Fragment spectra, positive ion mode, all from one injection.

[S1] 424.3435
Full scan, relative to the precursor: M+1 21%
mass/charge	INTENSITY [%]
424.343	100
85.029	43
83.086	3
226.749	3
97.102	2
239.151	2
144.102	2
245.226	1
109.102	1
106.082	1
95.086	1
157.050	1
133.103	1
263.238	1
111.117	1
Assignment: Ion formula C25H46NO4+; adduct and structure open. Likely class: Fatty Acyls. Observed at 1.7 min. Energy setting: 25.
Assigned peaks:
- 83.086 C6H11+
- 85.029 C4H5O2+
- 97.102 C7H13+
- 424.343 C25H46NO4+ precursor

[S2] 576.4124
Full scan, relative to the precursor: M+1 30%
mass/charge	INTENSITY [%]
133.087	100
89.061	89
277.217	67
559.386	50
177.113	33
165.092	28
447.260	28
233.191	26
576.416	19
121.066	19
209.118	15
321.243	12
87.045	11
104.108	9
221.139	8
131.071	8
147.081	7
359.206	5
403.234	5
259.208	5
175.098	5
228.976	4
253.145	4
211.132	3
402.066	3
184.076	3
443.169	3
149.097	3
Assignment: Ion formula C30H58NO9+; adduct and structure open. Observed at 1.5 min. Energy setting: 25.
Assigned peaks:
- 87.045 C4H7O2+
- 89.061 C4H9O2+
- 121.066 C8H9O+
- 131.071 C6H11O3+
- 133.087 C6H13O3+
- 147.081 C10H11O+
- 165.092 C10H13O2+
- 175.098 C8H15O4+
- 177.113 C8H17O4+
- 209.118 C12H17O3+
- 233.191 C16H25O+
- 253.145 C14H21O4+
- 259.208 C18H27O+
- 277.217 C18H29O2+
- 559.386 C30H55O9+
- 576.416 C30H58NO9+ precursor

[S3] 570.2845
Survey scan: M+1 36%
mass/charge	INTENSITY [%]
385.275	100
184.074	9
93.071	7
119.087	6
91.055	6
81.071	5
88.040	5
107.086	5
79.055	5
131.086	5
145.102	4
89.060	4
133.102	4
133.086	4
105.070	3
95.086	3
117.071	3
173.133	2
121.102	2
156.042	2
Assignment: Tentative: LPS 22:6 (C28H44NO9P, [M+H]+). Double-bond position and branching are not determined. Belongs to lysophosphatidylserine. Observed at 1.4 min. Energy setting: 25.
Assigned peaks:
- 91.055 C7H7+
- 93.071 C7H9+
- 95.086 C7H11+
- 105.070 C8H9+
- 107.086 C8H11+
- 117.071 C9H9+
- 119.087 C9H11+
- 121.102 C9H13+
- 131.086 C10H11+
- 133.102 C10H13+
- 145.102 C11H13+

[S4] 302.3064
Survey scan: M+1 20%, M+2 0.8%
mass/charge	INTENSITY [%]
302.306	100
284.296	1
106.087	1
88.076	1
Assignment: Ion formula C18H40NO2+; adduct and structure open. Observed at 1.5 min. Energy setting: 25.
Assigned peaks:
- 284.296 C18H38NO+
- 302.306 C18H40NO2+ precursor

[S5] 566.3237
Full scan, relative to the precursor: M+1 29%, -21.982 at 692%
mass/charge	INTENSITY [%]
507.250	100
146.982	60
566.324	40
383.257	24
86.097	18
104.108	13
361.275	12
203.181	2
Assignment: Ion C28H50NNaO7P+, likely [M+Na]+ of C28H50NO7P; structure open. Likely class: Glycerophospholipids. Observed at 1.7 min. Energy setting: 25.
Assigned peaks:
- 86.097 C5H12N+
- 104.108 C5H14NO+
- 146.982 C2H5NaO4P+
- 507.250 C25H41NaO7P+
- 566.324 C28H50NNaO7P+ precursor

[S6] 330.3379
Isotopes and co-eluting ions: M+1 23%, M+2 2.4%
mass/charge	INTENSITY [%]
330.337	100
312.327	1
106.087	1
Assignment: Ion formula C20H44NO2+; adduct and structure open. Observed at 1.9 min. Energy setting: 25.
Assigned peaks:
- 312.327 C20H42NO+
- 330.337 C20H44NO2+ precursor

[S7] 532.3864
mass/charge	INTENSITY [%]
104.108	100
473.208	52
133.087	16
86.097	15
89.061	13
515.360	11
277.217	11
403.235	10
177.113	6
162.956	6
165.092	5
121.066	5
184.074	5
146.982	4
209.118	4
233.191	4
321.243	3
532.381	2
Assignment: Ion formula C28H54NO8+; adduct and structure open. Observed at 1.6 min. Energy setting: 25.
Assigned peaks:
- 121.066 C8H9O+
- 165.092 C10H13O2+
- 209.118 C12H17O3+
- 233.191 C16H25O+
- 403.235 C20H35O8+
- 515.360 C28H51O8+

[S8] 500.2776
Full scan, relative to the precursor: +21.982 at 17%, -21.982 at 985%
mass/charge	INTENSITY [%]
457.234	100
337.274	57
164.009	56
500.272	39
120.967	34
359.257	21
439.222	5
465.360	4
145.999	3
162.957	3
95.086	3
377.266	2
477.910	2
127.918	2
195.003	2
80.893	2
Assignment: Lipid LPE 18:2 (C23H44NO7P, [M+Na]+); chains and positions are not fixed. Observed at 1.8 min. Energy setting: 25.
Assigned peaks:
- 164.009 C2H8NNaO4P+
- 337.274 C19H38NaO3+
- 359.257 C21H36NaO3+
- 457.234 C21H39NaO7P+

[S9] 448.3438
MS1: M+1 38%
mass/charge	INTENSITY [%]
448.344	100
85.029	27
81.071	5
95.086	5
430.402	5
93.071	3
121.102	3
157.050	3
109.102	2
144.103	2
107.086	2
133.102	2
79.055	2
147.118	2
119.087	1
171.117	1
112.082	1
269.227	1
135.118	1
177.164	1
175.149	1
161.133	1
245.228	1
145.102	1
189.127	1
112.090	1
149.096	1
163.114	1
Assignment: Lipid: CAR 20:4 (C27H45NO4, [M+H]+). Observed at 1.7 min. Energy setting: 25.
Assigned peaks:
- 79.055 C6H7+
- 81.071 C6H9+
- 85.029 C4H5O2+
- 93.071 C7H9+
- 95.086 C7H11+
- 107.086 C8H11+
- 109.102 C8H13+
- 119.087 C9H11+
- 121.102 C9H13+
- 133.102 C10H13+
- 135.118 C10H15+
- 144.103 C7H14NO2+
- 147.118 C11H15+
- 157.050 C7H9O4+
- 448.344 C27H46NO4+ precursor

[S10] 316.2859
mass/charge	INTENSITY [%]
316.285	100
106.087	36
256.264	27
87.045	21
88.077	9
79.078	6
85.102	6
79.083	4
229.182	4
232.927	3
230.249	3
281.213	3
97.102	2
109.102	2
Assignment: Ion formula C18H38NO3+; adduct and structure open. Observed at 1.4 min. Energy setting: 25.
Assigned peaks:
- 85.102 C6H13+
- 87.045 C4H7O2+
- 88.077 C4H10NO+
- 97.102 C7H13+
- 106.087 C4H12NO2+
- 109.102 C8H13+
- 229.182 C13H25O3+
- 230.249 C14H32NO+
- 316.285 C18H38NO3+ precursor

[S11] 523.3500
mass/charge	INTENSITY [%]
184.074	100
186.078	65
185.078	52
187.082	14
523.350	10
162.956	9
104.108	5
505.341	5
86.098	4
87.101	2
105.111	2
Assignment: No annotation. Observed at 1.7 min. Energy setting: 25.

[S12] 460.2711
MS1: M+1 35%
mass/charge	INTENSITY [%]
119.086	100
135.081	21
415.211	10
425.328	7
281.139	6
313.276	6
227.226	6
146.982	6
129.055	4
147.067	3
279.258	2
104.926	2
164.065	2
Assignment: No annotation. Observed at 1.9 min. Energy setting: 25.

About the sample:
Acquired on: Thermo Q Exactive Plus Orbitrap
Run type: pooled QC
Method: positive mode, reversed phase C18
Sample metadata: chromatography: Reversed phase; ACQUITY UPLC CSH C18 (100 x 2.1mm,1.7um); material: Liver
Study: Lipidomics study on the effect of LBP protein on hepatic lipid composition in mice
